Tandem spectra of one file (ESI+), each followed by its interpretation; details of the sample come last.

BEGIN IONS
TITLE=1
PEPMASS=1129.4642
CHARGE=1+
205.118 999 C8H17N2O4+
100.076 991 C5H10NO+
565.235 468
547.224 423
142.086 298 C7H12NO2+
255.098 169 C11H15N2O5+
159.113 169 C7H15N2O2+
519.229 152
145.097 150 C6H13N2O2+
315.119 106
163.108 98 C6H15N2O3+
273.108 82
128.070 67 C6H10NO2+
529.214 54
END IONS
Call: The ion is C44H73N8O26+. Class: Carboxylic acids and derivatives. (p = 0.99). tR 3.1 min.

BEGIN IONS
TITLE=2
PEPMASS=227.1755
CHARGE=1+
227.175 999 precursor
209.165 231 C12H21N2O+
96.081 179 C6H10N+
114.091 121 C6H12NO+
113.107 33 C6H13N2+
90.977 22
79.054 15 C6H7+
115.075 10 C6H11O2+
END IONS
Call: The ion is C12H23N2O2+. (p = 0.99). tR 1.7 min.

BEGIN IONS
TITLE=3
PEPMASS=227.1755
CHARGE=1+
227.175 999 precursor
209.165 210 C12H21N2O+
96.081 186 C6H10N+
114.091 150 C6H12NO+
90.977 47
113.107 38 C6H13N2+
84.081 28 C5H10N+
79.054 14 C6H7+
203.938 14
129.102 12 C6H13N2O+
208.945 9
115.076 8
116.082 7
END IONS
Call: The ion is C12H23N2O2+. (p = 1.00). tR 1.9 min.

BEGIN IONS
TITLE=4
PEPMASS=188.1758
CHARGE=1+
188.176 999 precursor
171.149 721 C9H19N2O+
114.091 358 C6H12NO+ (*CCCCN=C(C)O)
100.076 165 C5H10NO+ (*CCCN=C(C)O)
112.112 101 C7H14N+
131.118 78 C6H15N2O+ (*NCCCCN=C(C)O)
128.070 41
84.081 39
117.102 26 C5H13N2O+
142.070 22
END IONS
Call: [M+H]+ of N8-Acetylspermidine (C9H21N3O); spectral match. CC(O)=NCCCCNCCCN. tR 0.4 min.

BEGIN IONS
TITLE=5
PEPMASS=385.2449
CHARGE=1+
272.160 999 C12H22N3O4+
169.133 773 C9H17N2O+
197.128 608 C10H17N2O2+
385.245 540 precursor
211.144 448 C11H19N2O2+
183.149 387 C10H19N2O+
86.096 300 C5H12N+
175.108 163 C7H15N2O3+
286.176 90 C13H24N3O4+
310.213 75 C16H28N3O3+
98.060 50 C5H8NO+
126.055 45 C6H8NO2+
189.123 34
END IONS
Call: Likely formula C18H32N4O5 ([M+H]+, ion C18H33N4O5+). Class: Polypeptides. (p = 1.00). tR 2.9 min.
Possible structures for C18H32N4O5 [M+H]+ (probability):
CCC(C)C(N)C(=O)N1CCCC1C(=O)NC(C(=O)NCC(=O)O)C(C)C (in silico): 0.07
CC(C)CC(N)C(=O)N1CCCC1C(=O)NC(C(=O)NCC(=O)O)C(C)C (in silico): 0.04
something else: 0.89

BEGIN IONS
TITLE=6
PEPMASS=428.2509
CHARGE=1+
169.097 999 C8H13N2O2+
141.102 542 C7H13N2O+
240.134 496 C11H18N3O3+
339.203 278 C16H27N4O4+
428.251 254 precursor
311.208 249 C15H27N4O3+
268.166 143 C13H22N3O3+
143.118 130 C7H15N2O+
357.211 78
171.113 77 C8H15N2O2+
189.124 56 C8H17N2O3+
240.172 49
212.141 45
175.842 36
END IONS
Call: Likely formula C19H33N5O6 ([M+H]+, ion C19H34N5O6+). Class: Polypeptides. (p = 0.99). tR 1.9 min.
Possible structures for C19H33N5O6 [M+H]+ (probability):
CC(N)C(=O)N1CCCC1C(=O)NC(C)C(=O)NC(C(=O)NC(C)C(=O)O)C(C)C (in silico): 0.22
something else: 0.78

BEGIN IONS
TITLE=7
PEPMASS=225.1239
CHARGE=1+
208.097 999 C11H14NO3+
137.023 758 C7H5O3+
225.124 452 precursor
89.107 149 C4H13N2+
154.050 35
166.050 32
END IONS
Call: Likely formula C11H16N2O3 ([M+H]+, ion C11H17N2O3+). Class: Benzene and substituted derivatives. (p = 1.00). tR 1.4 min.
Possible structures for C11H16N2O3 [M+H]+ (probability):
N-(4-aminobutyl)-2,5-dihydroxybenzamide, NCCCCNC(=O)c1cc(O)ccc1O: 0.25
N-(4-aminobutyl)-2,4-dihydroxybenzamide, NCCCCNC(=O)c1ccc(O)cc1O (in silico): 0.05
Aminochelin, NCCCCNC(=O)c1cccc(O)c1O: 0.04
something else: 0.66

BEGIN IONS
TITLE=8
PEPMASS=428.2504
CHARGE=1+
169.097 999 C8H13N2O2+
240.134 533 C11H18N3O3+
141.102 507 C7H13N2O+
339.203 341 C16H27N4O4+
311.208 339 C15H27N4O3+
428.249 190 precursor
143.118 173 C7H15N2O+
268.165 156 C13H22N3O3+
171.113 120 C8H15N2O2+
189.123 106 C8H17N2O3+
357.213 85 C16H29N4O5+
240.170 46 C12H22N3O2+
222.124 39
171.076 35
END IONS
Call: Likely formula C19H33N5O6 ([M+H]+, ion C19H34N5O6+). Class: Polypeptides. (p = 0.99). tR 2.0 min.
Possible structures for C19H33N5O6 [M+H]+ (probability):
CC(N)C(=O)N1CCCC1C(=O)NC(C)C(=O)NC(C(=O)NC(C)C(=O)O)C(C)C (in silico): 0.22
something else: 0.78

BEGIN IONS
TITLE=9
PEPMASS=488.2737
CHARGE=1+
155.081 999 C7H11N2O2+
127.086 819 C6H11N2O+
86.096 471 C5H12N+
488.275 249 precursor
369.212 221 C17H29N4O5+
268.165 196 C13H22N3O3+
185.092 147 C8H13N2O3+
351.203 143
452.249 114 C21H34N5O6+
341.218 110
221.114 109 C8H17N2O5+
183.149 105 C10H19N2O+
215.139 91 C10H19N2O3+
157.098 88 C7H13N2O2+
END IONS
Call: Likely formula C21H37N5O8 ([M+H]+, ion C21H38N5O8+). Class: Polypeptides. (p = 0.96). tR 2.8 min.
Possible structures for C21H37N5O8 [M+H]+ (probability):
CC(C)CC(NC(=O)C1CCCN1C(=O)CN)C(=O)NC(C(=O)NC(C(=O)O)C(C)O)C(C)O (in silico): 0.10
something else: 0.90

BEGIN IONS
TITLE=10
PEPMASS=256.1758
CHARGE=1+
89.060 999 C4H9O2+ (*CCOCCO)
239.149 723 C10H23O6+
133.086 661 C6H13O3+ (*CCOCCOCCO)
177.112 106 C8H17O4+ (*CCOCCOCCOCCO)
151.097 58 C6H15O4+ (*OCCOCCOCCO)
195.123 50 C8H19O5+ (*OCCOCCOCCOCCO)
END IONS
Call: Best structure, with high confidence: pentaethylene glycol, OCCOCCOCCOCCOCCO (C10H22O6, [M+NH4]+). Class: Organooxygen compounds. (p = 0.91). tR 2.4 min.
Possible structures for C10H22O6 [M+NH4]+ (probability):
pentaethylene glycol, OCCOCCOCCOCCOCCO: 0.91
something else: 0.09

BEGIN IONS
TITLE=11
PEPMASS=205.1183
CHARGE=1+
100.076 999 C5H10NO+
84.081 214 C5H10N+
163.108 190 C6H15N2O3+
205.118 190 precursor
159.113 178 C7H15N2O2+
130.086 152 C6H12NO2+
142.086 134 C7H12NO2+
141.102 102 C7H13N2O+
145.097 90 C6H13N2O2+
128.071 78 C6H10NO2+
82.065 72 C5H8N+
END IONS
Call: Likely formula C8H16N2O4 ([M+H]+, ion C8H17N2O4+). Class: Carboxylic acids and derivatives. (p = 1.00). tR 0.3 min.
Possible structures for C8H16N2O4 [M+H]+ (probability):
N(6)-acetyl-N(6)-hydroxy-lysine, CC(=O)N(O)CCCCC(N)C(=O)O: 0.34
something else: 0.66

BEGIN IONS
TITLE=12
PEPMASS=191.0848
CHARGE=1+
114.055 999 C5H8NO2+
120.048 604 C4H10NOS+
103.021 504 C4H7OS+
191.085 503 precursor
149.074 477 C5H13N2OS+
102.037 148 C4H8NS+
132.048 147 C5H10NOS+
114.038 142 C5H8NS+
174.058 132 C7H12NO2S+
78.037 115 C2H8NS+
131.064 107 C5H11N2S+
END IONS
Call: The ion is C7H15N2O2S+. Class: Carboxylic acids and derivatives. (p = 1.00). tR 2.7 min.

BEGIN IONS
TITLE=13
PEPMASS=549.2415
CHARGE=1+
126.091 999 C7H12NO+
189.123 496 C8H17N2O3+
100.076 424 C5H10NO+
84.081 391 C5H10N+
205.118 247 C8H17N2O4+
86.096 154 C5H12N+
253.165 117
299.123 109 C13H19N2O6+
531.226 102
142.086 101 C7H12NO2+
145.097 82 C6H13N2O2+
143.118 80 C7H15N2O+
281.114 75 C13H17N2O5+
177.103 75 C10H13N2O+
END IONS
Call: Likely formula C22H36N4O12 ([M+H]+, ion C22H37N4O12+). Class: Carboxylic acids and derivatives. (p = 0.96). tR 3.1 min.
Possible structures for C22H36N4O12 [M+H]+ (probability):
CC(=O)NCCCCC(NC(=O)CC(O)(CC(=O)NC(CCCCN(O)C(C)=O)C(=O)O)C(=O)O)C(=O)O (in silico): 0.16
something else: 0.84

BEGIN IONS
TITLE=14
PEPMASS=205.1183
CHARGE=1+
100.076 999 C5H10NO+
84.081 218 C5H10N+
205.118 191 precursor
163.108 190 C6H15N2O3+
159.113 187 C7H15N2O2+
130.086 143 C6H12NO2+
142.086 142 C7H12NO2+
141.102 104 C7H13N2O+
145.097 89 C6H13N2O2+
128.071 75 C6H10NO2+
82.065 72 C5H8N+
END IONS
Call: Likely formula C8H16N2O4 ([M+H]+, ion C8H17N2O4+). (p = 1.00). tR 0.4 min.
Possible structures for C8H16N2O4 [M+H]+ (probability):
N(6)-acetyl-N(6)-hydroxy-lysine, CC(=O)N(O)CCCCC(N)C(=O)O: 0.34
something else: 0.66

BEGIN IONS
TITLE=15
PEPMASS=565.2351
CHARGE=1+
100.076 999 C5H10NO+
205.118 723 C8H17N2O4+ (*NC(CCCCN(O)C(C)=O)C(=O)O)
142.086 264 C7H12NO2+
145.097 161 C6H13N2O2+
255.098 161 C11H15N2O5+
159.113 146 C7H15N2O2+
547.224 144 C22H35N4O12+
315.119 94 C13H19N2O7+
163.108 91 C6H15N2O3+
519.229 73 C21H35N4O11+
273.108 67 C11H17N2O6+
128.071 65 C6H10NO2+
265.082 51 C12H13N2O5+
297.108 49 C13H17N2O6+
END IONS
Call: [M+H]+, C22H36N4O13, CC(=O)N(O)CCCCC(NC(=O)CC(O)(CC(=O)NC(CCCCN(O)C(C)=O)C(=O)O)C(=O)O)C(=O)O, Aerobactin [level 2]. (Organic acids and derivatives > Carboxylic acids and derivatives). tR 3.0 min.

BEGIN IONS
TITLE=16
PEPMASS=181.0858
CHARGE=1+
181.086 999 precursor
153.054 364 C8H9O3+
111.968 315
125.023 265 C6H5O3+
123.080 176 C8H11O+
129.979 163
139.075 153 C8H11O2+
83.049 117 C5H7O+
123.042 111
157.973 95
123.055 80
139.963 65
140.068 58
152.082 58
END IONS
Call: The ion is C10H13O3+. (p = 0.98). tR 1.7 min.

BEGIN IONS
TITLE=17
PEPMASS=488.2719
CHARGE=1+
488.272 999 precursor
155.081 531 C7H11N2O2+
375.187 509 C15H27N4O7+
256.129 373 C11H18N3O4+
183.149 308 C10H19N2O+
357.177 297 C15H25N4O6+
203.102 258 C8H15N2O4+
211.143 253 C11H19N2O2+
86.097 208 C5H12N+
260.124 185 C10H18N3O5+
369.214 180 C17H29N4O5+
221.113 168 C8H17N2O5+
159.076 151 C6H11N2O3+
470.258 136
END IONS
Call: Likely formula C21H37N5O8 ([M+H]+, ion C21H38N5O8+). Class: Polypeptides. (p = 1.00). tR 2.5 min.

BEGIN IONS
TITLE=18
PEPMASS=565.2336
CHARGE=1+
100.076 999 C5H10NO+
205.118 701 C8H17N2O4+ (*NC(CCCCN(O)C(C)=O)C(=O)O)
142.086 271 C7H12NO2+
145.097 177 C6H13N2O2+
547.225 161 C22H35N4O12+
255.098 135 C11H15N2O5+
159.113 122 C7H15N2O2+
163.107 103 C6H15N2O3+
519.231 88 C21H35N4O11+
315.118 84 C13H19N2O7+
273.109 68 C11H17N2O6+
265.083 57 C12H13N2O5+
82.065 49 C5H8N+
84.081 47 C5H10N+
END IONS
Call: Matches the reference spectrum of Aerobactin. Formula C22H36N4O13, ion [M+H]+, structure CC(=O)N(O)CCCCC(NC(=O)CC(O)(CC(=O)NC(CCCCN(O)C(C)=O)C(=O)O)C(=O)O)C(=O)O. tR 2.8 min.

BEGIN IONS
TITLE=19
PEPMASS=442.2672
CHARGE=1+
155.081 999 C7H11N2O2+
254.150 751 C12H20N3O3+
442.266 715 precursor
343.198 585 C15H27N4O5+
169.133 498 C9H17N2O+
169.097 421 C8H13N2O2+
197.128 420 C10H17N2O2+
325.223 393 C16H29N4O3+
353.218 356 C17H29N4O4+
141.102 254 C7H13N2O+
129.102 221 C6H13N2O+
240.135 204 C11H18N3O3+
226.155 190 C11H20N3O2+
86.097 166 C5H12N+
END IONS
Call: Likely formula C20H35N5O6 ([M+H]+, ion C20H36N5O6+). Class: Polypeptides. (p = 1.00). tR 2.8 min.
Possible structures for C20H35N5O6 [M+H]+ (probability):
CC(NC(=O)C(NC(=O)CNC(=O)C1CCCN1C(=O)C(N)C(C)C)C(C)C)C(=O)O (in silico): 0.16
something else: 0.84

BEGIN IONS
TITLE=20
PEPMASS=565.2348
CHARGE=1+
100.076 999 C5H10NO+
205.118 795 C8H17N2O4+ (*NC(CCCCN(O)C(C)=O)C(=O)O)
142.086 278 C7H12NO2+
145.097 162 C6H13N2O2+
255.098 152 C11H15N2O5+
159.113 152 C7H15N2O2+
547.224 146 C22H35N4O12+
315.119 98 C13H19N2O7+
519.229 89 C21H35N4O11+
163.108 87 C6H15N2O3+
273.108 72 C11H17N2O6+
128.070 63 C6H10NO2+
565.236 52 precursor
265.082 49 C12H13N2O5+
END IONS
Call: Putatively Aerobactin (C22H36N4O13, [M+H]+): CC(=O)N(O)CCCCC(NC(=O)CC(O)(CC(=O)NC(CCCCN(O)C(C)=O)C(=O)O)C(=O)O)C(=O)O. tR 3.1 min.

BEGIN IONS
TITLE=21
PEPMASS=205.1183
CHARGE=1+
100.076 999 C5H10NO+
84.081 219 C5H10N+
163.108 202 C6H15N2O3+
159.113 199 C7H15N2O2+
205.118 181 precursor
130.086 153 C6H12NO2+
142.086 127 C7H12NO2+
141.102 104 C7H13N2O+
145.097 90 C6H13N2O2+
128.071 80 C6H10NO2+
82.065 80 C5H8N+
END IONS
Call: Likely formula C8H16N2O4 ([M+H]+, ion C8H17N2O4+). Class: Carboxylic acids and derivatives. (p = 1.00). tR 0.6 min.
Possible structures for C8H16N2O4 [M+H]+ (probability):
N(6)-acetyl-N(6)-hydroxy-lysine, CC(=O)N(O)CCCCC(N)C(=O)O: 0.34
something else: 0.66

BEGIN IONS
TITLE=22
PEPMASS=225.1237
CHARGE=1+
208.097 999 C11H14NO3+
137.023 755 C7H5O3+
225.124 465 precursor
89.107 149 C4H13N2+
166.050 45 C8H8NO3+
154.050 40 C7H8NO3+
END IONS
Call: Likely formula C11H16N2O3 ([M+H]+, ion C11H17N2O3+). Class: Benzene and substituted derivatives. (p = 1.00). tR 1.5 min.
Possible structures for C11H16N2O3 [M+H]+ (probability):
N-(4-aminobutyl)-2,5-dihydroxybenzamide, NCCCCNC(=O)c1cc(O)ccc1O: 0.25
N-(4-aminobutyl)-2,4-dihydroxybenzamide, NCCCCNC(=O)c1ccc(O)cc1O (in silico): 0.05
Aminochelin, NCCCCNC(=O)c1cccc(O)c1O: 0.04
something else: 0.66

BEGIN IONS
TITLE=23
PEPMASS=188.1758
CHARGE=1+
188.176 999 precursor
171.149 693 C9H19N2O+
114.091 352 C6H12NO+
100.076 206 C5H10NO+
142.123 123
112.112 96 C7H14N+
131.118 85 C6H15N2O+
142.068 62
128.071 54
117.102 35 C5H13N2O+
84.081 34
119.016 34
111.080 28
125.096 22
END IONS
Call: Tentative: N8-Acetylspermidine (C9H21N3O, [M+H]+), CC(O)=NCCCCNCCCN, or a close isomer. tR 0.6 min.

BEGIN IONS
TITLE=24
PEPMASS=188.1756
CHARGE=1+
188.176 999 precursor
171.149 725 C9H19N2O+
114.091 347 C6H12NO+
100.076 193 C5H10NO+
128.071 153
112.112 99 C7H14N+
142.123 93
131.118 80 C6H15N2O+
142.069 39
84.081 35
117.102 28 C5H13N2O+
END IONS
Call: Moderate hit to N8-Acetylspermidine, CC(O)=NCCCCNCCCN; C9H21N3O as [M+H]+. The formula is firmer than the structure. (Organic acids and derivatives > Carboximidic acids and derivatives). tR 0.5 min.

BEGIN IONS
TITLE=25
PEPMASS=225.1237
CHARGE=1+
208.097 999 C11H14NO3+
137.023 839 C7H5O3+
225.124 521 precursor
89.107 143 C4H13N2+
166.050 51 C8H8NO3+
154.050 38
END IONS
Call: Likely formula C11H16N2O3 ([M+H]+, ion C11H17N2O3+). Class: Benzene and substituted derivatives. (p = 1.00). tR 1.6 min.
Possible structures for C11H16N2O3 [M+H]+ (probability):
N-(4-aminobutyl)-2,5-dihydroxybenzamide, NCCCCNC(=O)c1cc(O)ccc1O: 0.25
N-(4-aminobutyl)-2,4-dihydroxybenzamide, NCCCCNC(=O)c1ccc(O)cc1O (in silico): 0.05
Aminochelin, NCCCCNC(=O)c1cccc(O)c1O: 0.04
something else: 0.66

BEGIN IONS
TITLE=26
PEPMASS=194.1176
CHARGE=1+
194.118 999 precursor
135.044 495 C8H7O2+
165.064 104
188.924 56
107.049 26 C7H7O+
141.970 15
END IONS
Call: The ion is C11H16NO2+. (p = 0.99). tR 0.9 min.

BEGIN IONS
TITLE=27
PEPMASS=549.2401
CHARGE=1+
126.091 999 C7H12NO+
189.123 516 C8H17N2O3+
100.076 370 C5H10NO+
84.081 356 C5H10N+
205.118 268 C8H17N2O4+
531.229 121 C22H35N4O11+
142.086 112 C7H12NO2+
299.124 107 C13H19N2O6+
503.235 79 C21H35N4O10+
281.113 68 C13H17N2O5+
145.097 61 C6H13N2O2+
143.118 57 C7H15N2O+
159.113 53 C7H15N2O2+
255.098 51 C11H15N2O5+
END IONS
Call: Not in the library, but it fragments like Aerobactin (CC(=O)N(O)CCCCC(NC(=O)CC(O)(CC(=O)NC(CCCCN(O)C(C)=O)C(=O)O)C(=O)O)C(=O)O) offset by -15.9949 = -O. So [M+H]+ of C22H36N4O12. The scaffold is a hypothesis. tR 2.9 min.

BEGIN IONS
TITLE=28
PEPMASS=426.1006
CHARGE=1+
426.101 999 precursor
321.058 505 C13H14NaO8+
128.032 286 C3H7NNaO3+
339.070 189
301.735 47
137.963 40
172.787 37
76.992 34
END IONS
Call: Likely formula C16H21NO11 ([M+Na]+, ion C16H21NNaO11+). (p = 0.98). tR 1.1 min.
Possible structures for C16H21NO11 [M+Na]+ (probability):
O=C(NC(CO)C(=O)O)c1cc(C2OC(CO)C(O)C(O)C2O)cc(O)c1O: 0.27
O=C(NC(CO)C(=O)O)c1cc(OC2OC(CO)C(O)C(O)C2O)ccc1O (in silico): 0.09
something else: 0.64

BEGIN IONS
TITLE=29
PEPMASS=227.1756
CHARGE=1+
227.176 999 precursor
209.165 224 C12H21N2O+
96.081 175 C6H10N+
114.091 147 C6H12NO+
113.108 32 C6H13N2+
90.977 21
79.054 14 C6H7+
115.075 9
97.065 7
END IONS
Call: The ion is C12H23N2O2+. (p = 0.99). tR 1.8 min.

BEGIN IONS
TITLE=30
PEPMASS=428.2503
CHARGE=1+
169.097 999 C8H13N2O2+
141.102 537 C7H13N2O+
240.134 531 C11H18N3O3+
339.203 334 C16H27N4O4+
311.208 320 C15H27N4O3+
428.251 208 precursor
143.118 166 C7H15N2O+
268.165 158 C13H22N3O3+
171.113 104 C8H15N2O2+
357.213 100 C16H29N4O5+
189.124 88 C8H17N2O3+
222.123 39
240.172 31
END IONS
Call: Likely formula C19H33N5O6 ([M+H]+, ion C19H34N5O6+). Class: Polypeptides. (p = 0.99). tR 2.1 min.
Possible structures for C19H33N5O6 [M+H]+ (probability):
CC(N)C(=O)N1CCCC1C(=O)NC(C)C(=O)NC(C(=O)NC(C)C(=O)O)C(C)C (in silico): 0.22
something else: 0.78

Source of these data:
Organism: Escherichia coli
Mass spectrometer: Q Exactive
Preparation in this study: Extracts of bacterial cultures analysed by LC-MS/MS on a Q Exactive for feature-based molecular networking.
This injection: strain: Nissle
Project: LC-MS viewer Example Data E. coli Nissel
